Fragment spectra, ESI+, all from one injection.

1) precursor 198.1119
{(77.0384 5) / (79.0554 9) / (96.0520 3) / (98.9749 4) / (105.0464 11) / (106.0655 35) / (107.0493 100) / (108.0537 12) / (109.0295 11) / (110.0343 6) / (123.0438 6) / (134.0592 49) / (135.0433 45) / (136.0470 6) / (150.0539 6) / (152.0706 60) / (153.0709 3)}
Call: Likely formula C10H15NO3 ([M+H]+, ion C10H16NO3+). (p = 1.00). Eluted at 31 s.
Candidates for C10H15NO3 [M+H]+, with the chance of each: 4-(2-amino-1-ethoxyethyl)benzene-1,2-diol, CCOC(CN)c1ccc(O)c(O)c1: 0.33 | not listed: 0.67
Annotated peaks: 77.0384: C6H5+ | 106.0655: C7H8N+ (C3H8O3 lost) | 107.0493: C7H7O+ (C3H9NO2 lost) | 123.0438: C7H7O2+ (C3H9NO lost) | 134.0592: C8H8NO+ (C2H8O2 lost) | 135.0433: C8H7O2+ (C2H9NO lost) | 152.0706: C8H10NO2+ (C2H6O lost)

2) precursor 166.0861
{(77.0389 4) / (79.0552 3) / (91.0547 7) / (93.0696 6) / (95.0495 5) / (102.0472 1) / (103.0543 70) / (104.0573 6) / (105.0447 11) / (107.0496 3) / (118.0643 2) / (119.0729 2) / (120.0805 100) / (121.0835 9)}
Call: Neutral formula C9H11NO2 ([M+H]+); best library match Phenylalanine, SMILES NC(Cc1ccccc1)C(=O)O. Eluted at 27 s.
Annotated peaks: 79.0552: C6H7+ (piece *c1ccccc1) | 91.0547: C7H7+ benzyl/tropylium | 93.0696: C7H9+ (piece *Cc1ccccc1) | 95.0495: C6H7O+ (C3H5NO lost) | 103.0543: C8H7+ (CH5NO2 lost) | 118.0643: C8H8N+ (CH4O2 lost) | 120.0805: C8H10N+ phenylalanine immonium

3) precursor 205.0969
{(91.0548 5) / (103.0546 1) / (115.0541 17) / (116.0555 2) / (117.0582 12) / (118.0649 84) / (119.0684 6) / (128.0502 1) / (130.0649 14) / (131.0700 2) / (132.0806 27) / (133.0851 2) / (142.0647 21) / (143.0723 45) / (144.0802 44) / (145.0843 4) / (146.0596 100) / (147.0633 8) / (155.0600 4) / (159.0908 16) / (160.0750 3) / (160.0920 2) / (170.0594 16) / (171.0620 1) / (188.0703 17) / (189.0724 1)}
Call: [M+H]+ of Tryptophan (C11H12N2O2); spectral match. NC(Cc1c[nH]c2ccccc12)C(=O)O. Eluted at 46 s.
Annotated peaks: 91.0548: C7H7+ | 115.0541: C9H7+ (C2H6N2O2 lost) | 117.0582: C8H7N+• | 118.0649: C8H8N+ (piece *c1c[nH]c2ccccc12) | 130.0649: C9H8N+ indolylmethyl (quinolinium) | 132.0806: C9H10N+ (piece *Cc1c[nH]c2ccccc12) | 142.0647: C10H8N+ (CH5NO2 lost) | 143.0723: C10H9N+• | 144.0802: C10H10N+ (CH3NO2 lost) | 146.0596: C9H8NO+ (C2H5NO lost) | 159.0908: C10H11N2+ tryptophan immonium | 170.0594: C11H8NO+ (H2O + NH3 lost) | 188.0703: C11H10NO2+ (NH3 lost)

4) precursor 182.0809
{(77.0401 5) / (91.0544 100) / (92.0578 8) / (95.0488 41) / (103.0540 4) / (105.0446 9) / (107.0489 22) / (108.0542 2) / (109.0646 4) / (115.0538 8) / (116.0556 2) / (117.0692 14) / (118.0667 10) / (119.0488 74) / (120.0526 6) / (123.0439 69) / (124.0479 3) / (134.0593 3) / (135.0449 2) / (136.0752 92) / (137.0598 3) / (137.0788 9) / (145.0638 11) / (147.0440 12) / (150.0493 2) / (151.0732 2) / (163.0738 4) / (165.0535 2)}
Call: [M+H]+, C9H11NO3, NC(Cc1ccc(O)cc1)C(=O)O, Tyrosine [level 2]. Eluted at 21 s.
Annotated peaks: 91.0544: C7H7+ benzyl/tropylium | 95.0488: C6H7O+ (piece *c1ccc(O)cc1) | 103.0540: C8H7+ (CH5NO3 lost) | 107.0489: C7H7O+ hydroxybenzyl | 109.0646: C7H9O+ (piece *Cc1ccc(O)cc1) | 119.0488: C8H7O+ (CH5NO2 lost) | 123.0439: C7H7O2+ (C2H5NO lost) | 136.0752: C8H10NO+ tyrosine immonium | 137.0598: C8H9O2+ (CH3NO lost) | 147.0440: C9H7O2+ (H2O + NH3 lost)

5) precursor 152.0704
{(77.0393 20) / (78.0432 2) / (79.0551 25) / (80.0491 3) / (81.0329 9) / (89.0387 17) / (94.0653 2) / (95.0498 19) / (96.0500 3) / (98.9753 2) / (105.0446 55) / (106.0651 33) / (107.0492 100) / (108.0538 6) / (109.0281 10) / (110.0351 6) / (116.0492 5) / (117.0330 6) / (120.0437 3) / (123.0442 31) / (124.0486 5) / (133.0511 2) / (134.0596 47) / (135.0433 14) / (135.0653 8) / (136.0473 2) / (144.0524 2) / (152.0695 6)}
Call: Ion formula C8H10NO2+; adduct and structure open. (p = 1.00). Eluted at 33 s.
Candidates for C8H11NO3 [M+H-H2O]+, with the chance of each: Norepinephrine, NCC(O)c1ccc(O)c(O)c1: 0.33 | 2-(2-amino-1-hydroxyethyl)benzene-1,4-diol, NCC(O)c1cc(O)ccc1O: 0.03 | not listed: 0.64
Annotated peaks: 77.0393: C6H5+ (C2H5NO2 lost) | 79.0551: C6H7+ (C2H3NO2 lost) | 81.0329: C5H5O+ (C3H5NO lost) | 89.0387: C7H5+ (CH5NO2 lost) | 95.0498: C6H7O+ (C2H3NO lost) | 106.0651: C7H8N+ (CH2O2 lost) | 107.0492: C7H7O+ (CH3NO lost) | 109.0281: C6H5O2+ (C2H5N lost) | 116.0492: C8H6N+ (2 H2O lost) | 117.0330: C8H5O+ (H2O + NH3 lost) | 123.0442: C7H7O2+ (CH3N lost) | 134.0596: C8H8NO+ (H2O lost) | 135.0433: C8H7O2+ (NH3 lost) | 152.0695: C8H10NO2+ (precursor)

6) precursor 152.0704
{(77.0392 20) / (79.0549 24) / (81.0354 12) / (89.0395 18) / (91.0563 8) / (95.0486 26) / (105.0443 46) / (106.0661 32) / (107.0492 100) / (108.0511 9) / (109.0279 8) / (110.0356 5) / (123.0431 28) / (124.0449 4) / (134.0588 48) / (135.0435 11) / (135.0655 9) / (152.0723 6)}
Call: Ion formula C8H10NO2+; adduct and structure open. (p = 1.00). Eluted at 23 s.
Annotated peaks: 77.0392: C6H5+ (C2H5NO2 lost) | 79.0549: C6H7+ (C2H3NO2 lost) | 95.0486: C6H7O+ (C2H3NO lost) | 107.0492: C7H7O+ (CH3NO lost) | 109.0279: C6H5O2+ (C2H5N lost) | 123.0431: C7H7O2+ (CH3N lost) | 135.0435: C8H7O2+ (NH3 lost) | 152.0723: C8H10NO2+ (precursor)

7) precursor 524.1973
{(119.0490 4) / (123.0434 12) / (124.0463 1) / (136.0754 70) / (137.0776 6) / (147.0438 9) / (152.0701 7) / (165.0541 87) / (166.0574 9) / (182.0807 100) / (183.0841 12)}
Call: No confident match or formula. Eluted at 22 s.

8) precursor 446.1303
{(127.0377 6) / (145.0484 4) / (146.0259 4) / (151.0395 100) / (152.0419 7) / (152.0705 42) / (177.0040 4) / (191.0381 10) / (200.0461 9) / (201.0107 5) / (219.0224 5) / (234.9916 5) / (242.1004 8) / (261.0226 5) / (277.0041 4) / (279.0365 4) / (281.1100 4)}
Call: Unassigned. Eluted at 36 s.

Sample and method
Source given for the study: food metagenome
Mass spectrometer: maXis
Setting: solid material, frozen
Material: Banana_raw
Extract: ethanol-water (19:1)
Food category: food_source_plant
Method: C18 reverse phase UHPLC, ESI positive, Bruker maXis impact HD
Data set: GFOP - Food - Beverage - Data set 1
